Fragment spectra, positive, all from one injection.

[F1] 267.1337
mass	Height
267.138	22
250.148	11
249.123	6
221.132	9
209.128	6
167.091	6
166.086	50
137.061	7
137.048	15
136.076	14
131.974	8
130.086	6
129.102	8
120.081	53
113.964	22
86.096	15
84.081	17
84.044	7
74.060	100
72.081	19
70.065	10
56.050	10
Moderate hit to H-Thr-Phe-OH, N(C(=O)C(N)C(C)O)C(Cc1ccccc1)C(=O)O; C13H18N2O4 as [M+H]+. The formula is firmer than the structure. Retention 1.1 min.
Fragment ions: 56.050: C3H6N+; 70.065: C4H8N+; 72.081: C4H10N+; 74.060: C3H8NO+; 84.044: C4H6NO+; 84.081: C5H10N+; 86.096: C5H12N+; 120.081: C8H10N+; 129.102: C6H13N2O+; 130.086: C6H12NO2+; 136.076: C8H10NO+; 166.086: C9H12NO2+; 249.123: C13H17N2O3+

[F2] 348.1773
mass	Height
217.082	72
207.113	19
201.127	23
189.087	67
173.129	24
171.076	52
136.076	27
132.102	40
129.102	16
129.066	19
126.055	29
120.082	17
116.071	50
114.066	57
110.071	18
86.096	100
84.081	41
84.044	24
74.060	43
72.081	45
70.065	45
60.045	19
Ion C14H26N3O7+, likely [M+H]+ of C14H25N3O7; structure open. Retention 1.1 min.
Fragment ions: 60.045: C2H6NO+; 70.065: C4H8N+; 72.081: C4H10N+; 74.060: C3H8NO+; 84.044: C4H6NO+; 84.081: C5H10N+; 86.096: C5H12N+; 110.071: C5H8N3+; 114.066: C4H8N3O+; 116.071: C5H10NO2+; 126.055: C6H8NO2+; 129.066: C5H9N2O2+; 129.102: C6H13N2O+; 132.102: C6H14NO2+; 136.076: C8H10NO+; 171.076: C7H11N2O3+; 173.129: C8H17N2O2+; 189.087: C7H13N2O4+; 207.113: C11H15N2O2+; 217.082: C8H13N2O5+

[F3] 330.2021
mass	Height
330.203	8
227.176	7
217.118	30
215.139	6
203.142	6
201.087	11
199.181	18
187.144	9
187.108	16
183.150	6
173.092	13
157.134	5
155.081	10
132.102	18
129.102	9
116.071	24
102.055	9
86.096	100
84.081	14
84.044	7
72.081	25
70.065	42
Ion C15H28N3O5+, likely [M+H]+ of C15H27N3O5; structure open. Retention 1.1 min.
Possible structures for C15H27N3O5 [M+H]+ (probability): 0.09 Ile-Pro-Thr, CCC(C)C(N)C(=O)N1CCCC1C(=O)NC(C(=O)O)C(C)O; 0.06 Leu-Pro-Thr, CC(C)CC(N)C(=O)N1CCCC1C(=O)NC(C(=O)O)C(C)O; 0.85 not listed
Fragment ions: 70.065: C4H8N+; 72.081: C4H10N+; 84.044: C4H6NO+; 84.081: C5H10N+; 86.096: C5H12N+; 102.055: C4H8NO2+; 116.071: C5H10NO2+; 129.102: C6H13N2O+; 132.102: C6H14NO2+; 155.081: C7H11N2O2+; 157.134: C8H17N2O+; 173.092: C7H13N2O3+; 183.150: C10H19N2O+; 187.108: C8H15N2O3+; 187.144: C9H19N2O2+; 199.181: C11H23N2O+; 201.087: C8H13N2O4+; 203.142: C14H19O+; 215.139: C10H19N2O3+; 217.118: C9H17N2O4+; 227.176: C12H23N2O2+; 330.203: C15H28N3O5+ precursor

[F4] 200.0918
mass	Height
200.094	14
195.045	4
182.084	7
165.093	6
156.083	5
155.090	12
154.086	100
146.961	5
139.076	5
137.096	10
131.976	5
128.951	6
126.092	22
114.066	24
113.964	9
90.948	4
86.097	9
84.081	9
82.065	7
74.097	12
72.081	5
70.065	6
The ion is C9H14NO4+. Retention 1.1 min.
Possible structures for C9H13NO4 [M+H]+ (probability): 0.14 1-(2-oxopropanoyl)piperidine-2-carboxylic acid, CC(=O)C(=O)N1CCCCC1C(=O)O; 0.86 not listed
Fragment ions: 70.065: C4H8N+; 72.081: C4H10N+; 82.065: C5H8N+; 84.081: C5H10N+; 86.097: C5H12N+; 126.092: C7H12NO+; 139.076: C8H11O2+; 154.086: C8H12NO2+; 200.094: C9H14NO4+ precursor

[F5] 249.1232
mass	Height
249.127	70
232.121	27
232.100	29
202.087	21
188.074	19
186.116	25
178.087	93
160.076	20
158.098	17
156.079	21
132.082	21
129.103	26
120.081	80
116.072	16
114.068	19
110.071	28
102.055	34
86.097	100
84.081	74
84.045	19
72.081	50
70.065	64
Not annotated. Retention 1.1 min.

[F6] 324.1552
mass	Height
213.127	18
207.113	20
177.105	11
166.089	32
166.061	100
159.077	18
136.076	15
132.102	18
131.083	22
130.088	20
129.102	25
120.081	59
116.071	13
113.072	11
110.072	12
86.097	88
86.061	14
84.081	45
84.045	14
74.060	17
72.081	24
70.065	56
Ion C15H22N3O5+, likely [M+H]+ of C15H21N3O5; structure open. Retention 1.2 min.
Possible structures for C15H21N3O5 [M+H]+ (probability): 0.22 Gly-Thr-Phe, CC(O)C(NC(=O)CN)C(=O)NC(Cc1ccccc1)C(=O)O; 0.05 Thr-Gly-Phe, CC(O)C(N)C(=O)NCC(=O)NC(Cc1ccccc1)C(=O)O; 0.73 not listed
Fragment ions: 70.065: C4H8N+; 72.081: C4H10N+; 74.060: C3H8NO+; 84.045: C4H6NO+; 84.081: C5H10N+; 86.061: C4H8NO+; 86.097: C5H12N+; 110.072: C5H8N3+; 116.071: C5H10NO2+; 120.081: C8H10N+; 129.102: C6H13N2O+; 132.102: C6H14NO2+; 136.076: C8H10NO+; 159.077: C6H11N2O3+; 166.061: C7H8N3O2+; 207.113: C11H15N2O2+

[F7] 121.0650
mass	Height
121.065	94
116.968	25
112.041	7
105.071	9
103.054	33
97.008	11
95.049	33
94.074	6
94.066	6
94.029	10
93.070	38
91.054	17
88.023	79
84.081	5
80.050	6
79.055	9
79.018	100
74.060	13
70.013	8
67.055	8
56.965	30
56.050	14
The ion is C8H9O+. Retention 1.4 min.
Fragment ions: 67.055: C5H7+; 79.018: C5H3O+; 79.055: C6H7+; 91.054: C7H7+; 93.070: C7H9+; 95.049: C6H7O+; 103.054: C8H7+; 121.065: C8H9O+ precursor

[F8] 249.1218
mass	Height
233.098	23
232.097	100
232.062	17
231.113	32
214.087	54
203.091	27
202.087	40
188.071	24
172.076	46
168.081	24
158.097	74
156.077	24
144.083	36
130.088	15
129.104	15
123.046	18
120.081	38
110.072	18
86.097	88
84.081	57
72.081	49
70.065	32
The ion is C13H17N2O3+. Retention 1.4 min.
Fragment ions: 70.065: C4H8N+; 72.081: C4H10N+; 84.081: C5H10N+; 86.097: C5H12N+; 120.081: C8H10N+; 158.097: C11H12N+; 168.081: C12H10N+; 172.076: C11H10NO+; 188.071: C11H10NO2+; 202.087: C12H12NO2+; 214.087: C13H12NO2+; 231.113: C13H15N2O2+; 232.097: C13H14NO3+

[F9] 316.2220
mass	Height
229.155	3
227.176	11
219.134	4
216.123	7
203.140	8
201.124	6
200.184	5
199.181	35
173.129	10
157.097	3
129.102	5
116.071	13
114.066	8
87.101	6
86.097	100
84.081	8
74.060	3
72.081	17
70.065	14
Ion C15H30N3O4+, likely [M+H]+ of C15H29N3O4; structure open. Retention 1.5 min.
Fragment ions: 70.065: C4H8N+; 72.081: C4H10N+; 84.081: C5H10N+; 86.097: C5H12N+; 114.066: C4H8N3O+; 116.071: C5H10NO2+; 129.102: C6H13N2O+; 173.129: C8H17N2O2+; 199.181: C11H23N2O+; 201.124: C9H17N2O3+; 203.140: C9H19N2O3+; 216.123: C10H18NO4+; 227.176: C12H23N2O2+

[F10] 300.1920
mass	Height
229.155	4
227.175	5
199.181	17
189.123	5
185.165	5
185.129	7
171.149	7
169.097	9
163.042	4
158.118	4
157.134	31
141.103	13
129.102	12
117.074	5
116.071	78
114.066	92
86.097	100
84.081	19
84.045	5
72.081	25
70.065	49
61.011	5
Ion C14H26N3O4+, likely [M+H]+ of C14H25N3O4; structure open. Retention 1.5 min.
Possible structures for C14H25N3O4 [M+H]+ (probability): 0.14 Ala-Ile-Pro, CCC(C)C(NC(=O)C(C)N)C(=O)N1CCCC1C(=O)O; 0.86 not listed
Fragment ions: 70.065: C4H8N+; 72.081: C4H10N+; 84.045: C4H6NO+; 84.081: C5H10N+; 86.097: C5H12N+; 114.066: C4H8N3O+; 116.071: C5H10NO2+; 129.102: C6H13N2O+; 141.103: C7H13N2O+; 157.134: C8H17N2O+; 158.118: C8H16NO2+; 169.097: C8H13N2O2+; 171.149: C9H19N2O+; 185.129: C9H17N2O2+; 185.165: C10H21N2O+; 189.123: C8H17N2O3+; 199.181: C11H23N2O+; 227.175: C12H23N2O2+; 229.155: C11H21N2O3+

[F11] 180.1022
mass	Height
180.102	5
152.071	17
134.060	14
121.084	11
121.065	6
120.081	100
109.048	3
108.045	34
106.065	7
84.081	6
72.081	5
Ion C10H14NO2+, likely [M+H]+ of C10H13NO2; structure open. Retention 1.5 min.
Possible structures for C10H13NO2 [M+H]+ (probability): 0.06 N-[4-(2-hydroxyethyl)phenyl]acetamide, CC(=O)Nc1ccc(CCO)cc1; 0.04 Methyl l-phenylalaninate, COC(=O)C(N)Cc1ccccc1; 0.90 not listed
Fragment ions: 72.081: C4H10N+; 84.081: C5H10N+; 106.065: C7H8N+; 108.045: C6H6NO+; 120.081: C8H10N+; 121.065: C8H9O+; 134.060: C8H8NO+; 152.071: C8H10NO2+; 180.102: C10H14NO2+ precursor

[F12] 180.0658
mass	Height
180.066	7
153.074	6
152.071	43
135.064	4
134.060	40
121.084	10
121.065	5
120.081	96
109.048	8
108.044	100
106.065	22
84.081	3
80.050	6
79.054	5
The ion is C9H10NO3+. Retention 1.5 min.
Possible structures (probability): 0.12 2-[2-formyl-5-(hydroxymethyl)pyrrol-1-yl]propanoic acid, CC(C(=O)O)n1c(C=O)ccc1CO as [M+H-H2O]+ (in silico); 0.08 CC1C(=O)OCc2ccc(C=O)n21 as [M+H]+; 0.80 not listed
Fragment ions: 79.054: C6H7+; 80.050: C5H6N+; 106.065: C7H8N+; 108.044: C6H6NO+; 121.065: C8H9O+; 134.060: C8H8NO+; 152.071: C8H10NO2+; 180.066: C9H10NO3+ precursor

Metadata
Source: Mus musculus
Instrument: Q-Exactive
Preparation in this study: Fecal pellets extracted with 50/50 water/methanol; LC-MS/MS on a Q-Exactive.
Extract: 50/50 water/methanol
Material: feces
Genotype: LDLR knockout
Cage: 9
Treatment: intermittent hypoxia (IHH)
Medium: high-fat diet
Setting: In chamber
Latitude and longitude as deposited: 32.84 N, 117.26 W
Time: collection 1
Dose: 4 weeks
Project: Mouse Fecal Metabolites
Tags: Mouse, Fecal, Feces
